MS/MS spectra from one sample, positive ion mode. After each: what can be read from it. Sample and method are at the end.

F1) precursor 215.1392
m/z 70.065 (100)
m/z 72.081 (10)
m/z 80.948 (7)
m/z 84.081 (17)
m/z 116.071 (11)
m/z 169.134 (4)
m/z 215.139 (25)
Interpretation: C10H19N2O3+; most likely C10H18N2O3 as [M+H]+. No structure assigned. Class: Carboxylic acids and derivatives. RT 0.4 min.
Peak assignments: 70.065 = C4H8N+ (loss of C6H11NO3); 72.081 = C4H10N+ (loss of C6H9NO3); 84.081 = C5H10N+ (loss of C5H9NO3); 116.071 = C5H10NO2+ (loss of C5H9NO); 169.134 = C9H17N2O+ (loss of CH2O2); 215.139 = precursor
Structure candidates for C10H18N2O3 [M+H]+, most likely first: H-Pro-Val-OH, CC(C)C(NC(=O)C1CCCN1)C(=O)O (16%); something else (84%)

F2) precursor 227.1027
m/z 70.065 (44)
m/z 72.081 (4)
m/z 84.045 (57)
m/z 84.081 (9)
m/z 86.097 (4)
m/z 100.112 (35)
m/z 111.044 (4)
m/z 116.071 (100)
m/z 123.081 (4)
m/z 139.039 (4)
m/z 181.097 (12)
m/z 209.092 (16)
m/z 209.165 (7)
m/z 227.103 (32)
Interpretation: C10H15N2O4+; most likely C10H14N2O4 as [M+H]+. No structure assigned. Class: Carboxylic acids and derivatives. RT 0.6 min.
Peak assignments: 70.065 = C4H8N+ (loss of C6H7NO4); 72.081 = C4H10N+ (loss of C6H5NO4); 84.045 = C4H6NO+ (loss of C6H9NO3); 84.081 = C5H10N+ (loss of C5H5NO4); 86.097 = C5H12N+ (loss of C5H3NO4); 111.044 = C6H7O2+ (loss of C4H8N2O2); 116.071 = C5H10NO2+ (loss of C5H5NO2); 123.081 = C8H11O+ (loss of C2H4N2O3); 139.039 = C7H7O3+ (loss of C3H8N2O); 181.097 = C9H13N2O2+ (loss of CH2O2); 209.092 = C10H13N2O3+ (loss of H2O); 227.103 = precursor

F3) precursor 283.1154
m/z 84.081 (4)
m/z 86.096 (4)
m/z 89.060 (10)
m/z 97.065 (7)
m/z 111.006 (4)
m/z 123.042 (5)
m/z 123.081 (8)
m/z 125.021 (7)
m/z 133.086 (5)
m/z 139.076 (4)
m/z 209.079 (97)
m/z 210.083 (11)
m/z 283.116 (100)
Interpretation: C12H20NaO6+; most likely C12H20O6 as [M+Na]+. No structure assigned. RT 2.5 min.
Peak assignments: 89.060 = C4H9O2+ (loss of C8H11NaO4); 97.065 = C6H9O+ (loss of C6H11NaO5); 111.006 = C3H4NaO3+ (loss of C9H16O3); 123.042 = C5H8NaO2+ (loss of C7H12O4); 123.081 = C8H11O+ (loss of C4H9NaO5); 125.021 = C4H6NaO3+ (loss of C8H14O3); 133.086 = C6H13O3+ (loss of C6H7NaO3); 139.076 = C8H11O2+ (loss of C4H9NaO4); 209.079 = C9H14NaO4+ (loss of C3H6O2); 283.116 = precursor

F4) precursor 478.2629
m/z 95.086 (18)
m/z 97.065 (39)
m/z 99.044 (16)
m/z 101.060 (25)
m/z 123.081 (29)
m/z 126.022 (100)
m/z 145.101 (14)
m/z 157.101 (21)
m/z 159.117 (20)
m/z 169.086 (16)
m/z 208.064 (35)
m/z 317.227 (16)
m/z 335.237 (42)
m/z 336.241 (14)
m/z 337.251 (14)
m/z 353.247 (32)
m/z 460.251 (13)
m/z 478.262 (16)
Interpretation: Composition C26H40NO5S+; not identified further. Class: Steroids and steroid derivatives. RT 3.2 min.
Peak assignments: 95.086 = C7H11+; 97.065 = C6H9O+; 99.044 = C5H7O2+; 101.060 = C5H9O2+; 123.081 = C8H11O+; 126.022 = C2H8NO3S+; 145.101 = C11H13+; 157.101 = C12H13+; 159.117 = C12H15+; 169.086 = C9H13O3+; 208.064 = C7H14NO4S+; 317.227 = C24H29+ (loss of C2H11NO5S); 335.237 = C24H31O+ (loss of C2H9NO4S); 353.247 = C24H33O2+ (loss of C2H7NO3S); 460.251 = C26H38NO4S+ (loss of H2O); 478.262 = precursor

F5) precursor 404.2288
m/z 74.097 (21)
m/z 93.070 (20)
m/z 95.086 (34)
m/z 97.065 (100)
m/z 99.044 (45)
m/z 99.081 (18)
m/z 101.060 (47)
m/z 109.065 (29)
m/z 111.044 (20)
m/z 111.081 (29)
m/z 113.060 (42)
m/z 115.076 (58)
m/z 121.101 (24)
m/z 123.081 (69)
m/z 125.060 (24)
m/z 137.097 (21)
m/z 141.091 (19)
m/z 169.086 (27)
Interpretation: Composition C19H34NO8+; not identified further. RT 3.4 min.
Peak assignments: 93.070 = C7H9+; 95.086 = C7H11+; 97.065 = C6H9O+; 99.044 = C5H7O2+; 99.081 = C6H11O+; 101.060 = C5H9O2+; 109.065 = C7H9O+; 111.044 = C6H7O2+; 111.081 = C7H11O+; 113.060 = C6H9O2+; 115.076 = C6H11O2+; 121.101 = C9H13+; 123.081 = C8H11O+; 125.060 = C7H9O2+; 137.097 = C9H13O+; 141.091 = C8H13O2+; 169.086 = C9H13O3+

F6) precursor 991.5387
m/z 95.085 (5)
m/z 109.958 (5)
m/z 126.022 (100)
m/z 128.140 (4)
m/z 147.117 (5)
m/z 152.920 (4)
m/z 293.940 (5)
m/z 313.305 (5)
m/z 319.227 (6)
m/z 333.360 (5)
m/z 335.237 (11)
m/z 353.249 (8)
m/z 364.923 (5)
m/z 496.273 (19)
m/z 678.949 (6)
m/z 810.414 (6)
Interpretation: Composition C52H83N2O12S2+; not identified further. Class: Steroids and steroid derivatives. This ion alone may not settle the call. RT 3.5 min.
Peak assignments: 95.085 = C7H11+; 126.022 = C2H8NO3S+; 147.117 = C11H15+; 319.227 = C20H31O3+; 496.273 = C26H42NO6S+

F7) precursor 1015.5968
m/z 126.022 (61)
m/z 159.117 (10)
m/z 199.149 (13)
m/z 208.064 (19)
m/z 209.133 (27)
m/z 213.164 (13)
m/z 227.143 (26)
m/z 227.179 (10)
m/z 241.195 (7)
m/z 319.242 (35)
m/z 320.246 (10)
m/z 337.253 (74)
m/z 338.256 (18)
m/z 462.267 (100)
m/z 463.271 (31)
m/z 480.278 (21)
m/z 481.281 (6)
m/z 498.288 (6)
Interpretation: No confident match or formula. RT 3.6 min.

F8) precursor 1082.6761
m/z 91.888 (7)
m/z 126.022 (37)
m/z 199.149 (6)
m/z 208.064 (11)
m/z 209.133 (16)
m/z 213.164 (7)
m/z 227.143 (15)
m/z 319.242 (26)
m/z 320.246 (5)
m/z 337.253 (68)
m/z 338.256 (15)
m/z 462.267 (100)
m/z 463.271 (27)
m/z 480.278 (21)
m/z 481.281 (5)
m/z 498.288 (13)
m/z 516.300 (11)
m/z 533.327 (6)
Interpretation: Unassigned. RT 3.6 min.

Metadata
Organism or sample type: Mus musculus
Acquired on: Q Exactive
Material: feces
Treatment: mono-colonized with Paraprevotella clara
Data set: Mono-Colonized GF Reporter Mice
Keywords: Germ-free, Mouse
